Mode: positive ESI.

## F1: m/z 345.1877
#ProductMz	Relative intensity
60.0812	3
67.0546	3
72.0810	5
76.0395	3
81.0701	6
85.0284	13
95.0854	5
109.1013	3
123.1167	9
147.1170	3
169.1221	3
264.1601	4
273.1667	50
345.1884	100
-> Ion C15H30NaO7+, likely [M+Na]+ of C15H30O7; structure open. Class: Organooxygen compounds. Another ion of the same compound would help confirm this. Estimated probability 0.90. RT = 3.4 min.
Peaks: 67.0546 = C5H7+; 81.0701 = C6H9+; 85.0284 = C4H5O2+; 95.0854 = C7H11+; 109.1013 = C8H13+; 123.1167 = C9H15+; 147.1170 = C11H15+; 169.1221 = C10H17O2+; 273.1667 = C12H26NaO5+ (C3H4O2 lost); 345.1884 = C15H30NaO7+ precursor

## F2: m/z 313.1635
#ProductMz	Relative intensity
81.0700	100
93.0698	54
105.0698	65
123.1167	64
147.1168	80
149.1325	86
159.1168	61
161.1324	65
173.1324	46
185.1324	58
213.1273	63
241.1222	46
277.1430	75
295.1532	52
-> Ion C16H25O6+, likely [M+H]+ of C16H24O6; structure open. Estimated probability 0.77. RT = 3.4 min.
Peaks: 81.0700 = C6H9+; 93.0698 = C7H9+; 105.0698 = C8H9+; 123.1167 = C9H15+; 147.1168 = C11H15+; 149.1325 = C11H17+; 159.1168 = C12H15+; 161.1324 = C12H17+; 173.1324 = C13H17+; 185.1324 = C14H17+; 213.1273 = C15H17O+; 241.1222 = C16H17O2+ (H8O4 lost); 277.1430 = C16H21O4+ (2 H2O lost); 295.1532 = C16H23O5+ (H2O lost)

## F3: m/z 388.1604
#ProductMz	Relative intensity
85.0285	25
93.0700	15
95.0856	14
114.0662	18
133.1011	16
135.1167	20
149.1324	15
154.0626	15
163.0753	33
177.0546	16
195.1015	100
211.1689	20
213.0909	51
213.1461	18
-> Ion C17H26NO9+, likely [M+NH4]+ of C17H22O9; structure open. Class: Organooxygen compounds. Estimated probability 0.95. RT = 3.5 min.
Peaks: 85.0285 = C4H5O2+; 93.0700 = C7H9+; 95.0856 = C7H11+; 133.1011 = C10H13+; 135.1167 = C10H15+; 149.1324 = C11H17+; 154.0626 = C8H10O3+•; 163.0753 = C10H11O2+; 177.0546 = C10H9O3+; 195.1015 = C11H15O3+; 211.1689 = C13H23O2+; 213.0909 = C14H13O2+

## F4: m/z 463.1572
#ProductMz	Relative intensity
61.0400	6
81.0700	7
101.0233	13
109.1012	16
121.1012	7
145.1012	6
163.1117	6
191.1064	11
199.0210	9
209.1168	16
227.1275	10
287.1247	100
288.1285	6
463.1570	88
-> Ion C21H28NaO10+, likely [M+Na]+ of C21H28O10; structure open. Estimated probability 0.96. RT = 3.5 min.
Peaks: 81.0700 = C6H9+; 101.0233 = C4H5O3+; 109.1012 = C8H13+; 121.1012 = C9H13+; 145.1012 = C11H13+; 163.1117 = C11H15O+; 191.1064 = C12H15O2+; 199.0210 = C6H8NaO6+; 209.1168 = C12H17O3+; 227.1275 = C12H19O4+; 287.1247 = C15H20NaO4+; 463.1570 = C21H28NaO10+ precursor

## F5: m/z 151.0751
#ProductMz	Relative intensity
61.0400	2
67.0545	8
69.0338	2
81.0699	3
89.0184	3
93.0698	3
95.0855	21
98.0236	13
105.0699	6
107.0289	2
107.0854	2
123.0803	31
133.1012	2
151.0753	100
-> Ion formula C9H11O2+; adduct and structure open. May be an in-source fragment. Estimated probability 0.99. RT = 3.5 min.
Peaks: 67.0545 = C5H7+ (C4H4O2 lost); 69.0338 = C4H5O+ (C5H6O lost); 81.0699 = C6H9+ (C3H2O2 lost); 93.0698 = C7H9+ (C2H2O2 lost); 95.0855 = C7H11+ (C2O2 lost); 105.0699 = C8H9+ (CH2O2 lost); 107.0854 = C8H11+ (CO2 lost); 123.0803 = C8H11O+ (CO lost); 151.0753 = C9H11O2+ precursor

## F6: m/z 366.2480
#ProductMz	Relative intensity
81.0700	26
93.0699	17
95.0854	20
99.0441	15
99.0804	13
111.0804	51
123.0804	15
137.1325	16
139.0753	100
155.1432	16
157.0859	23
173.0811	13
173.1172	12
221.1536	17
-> Ion C17H36NO7+, likely [M+NH4]+ of C17H32O7; structure open. Estimated probability 0.93. RT = 3.4 min.
Peaks: 81.0700 = C6H9+; 93.0699 = C7H9+; 95.0854 = C7H11+; 99.0441 = C5H7O2+; 99.0804 = C6H11O+; 111.0804 = C7H11O+; 123.0804 = C8H11O+; 137.1325 = C10H17+; 139.0753 = C8H11O2+; 155.1432 = C10H19O+; 157.0859 = C8H13O3+; 173.0811 = C8H13O4+; 173.1172 = C9H17O3+; 221.1536 = C14H21O2+

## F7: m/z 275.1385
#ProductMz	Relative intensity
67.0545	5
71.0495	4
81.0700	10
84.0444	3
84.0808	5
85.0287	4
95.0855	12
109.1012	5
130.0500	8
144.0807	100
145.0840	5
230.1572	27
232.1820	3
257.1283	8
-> Ion C15H19N2O3+, likely [M+H]+ of C15H18N2O3; structure open. Estimated probability 0.76. RT = 3.4 min.
Peaks: 67.0545 = C5H7+; 81.0700 = C6H9+; 84.0808 = C5H10N+; 85.0287 = C4H5O2+; 95.0855 = C7H11+; 109.1012 = C8H13+; 130.0500 = C5H8NO3+; 144.0807 = C10H10N+; 257.1283 = C15H17N2O2+ (H2O lost)

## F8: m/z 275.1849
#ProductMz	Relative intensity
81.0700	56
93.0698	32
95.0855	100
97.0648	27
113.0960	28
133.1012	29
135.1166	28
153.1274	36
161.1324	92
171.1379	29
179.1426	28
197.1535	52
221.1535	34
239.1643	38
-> Ion C14H27O5+, likely [M+H]+ of C14H26O5; structure open. Estimated probability 0.97. RT = 3.5 min.
Peaks: 81.0700 = C6H9+; 93.0698 = C7H9+; 95.0855 = C7H11+; 97.0648 = C6H9O+; 113.0960 = C7H13O+; 133.1012 = C10H13+; 135.1166 = C10H15+; 153.1274 = C10H17O+; 161.1324 = C12H17+; 171.1379 = C10H19O2+; 179.1426 = C12H19O+ (C2H8O4 lost); 197.1535 = C12H21O2+ (C2H6O3 lost); 221.1535 = C14H21O2+ (3 H2O lost); 239.1643 = C14H23O3+ (2 H2O lost)

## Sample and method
Organism: Homo sapiens
Instrument: Q Exactive
Study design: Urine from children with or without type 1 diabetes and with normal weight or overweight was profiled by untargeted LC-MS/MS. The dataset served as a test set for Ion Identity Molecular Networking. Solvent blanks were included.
Material: urine
Method: C18 RP-UHPLC, positive mode, Q Exactive
Project: IIN - Seed Urine Data
Tags: Urine, Diabetes, Human
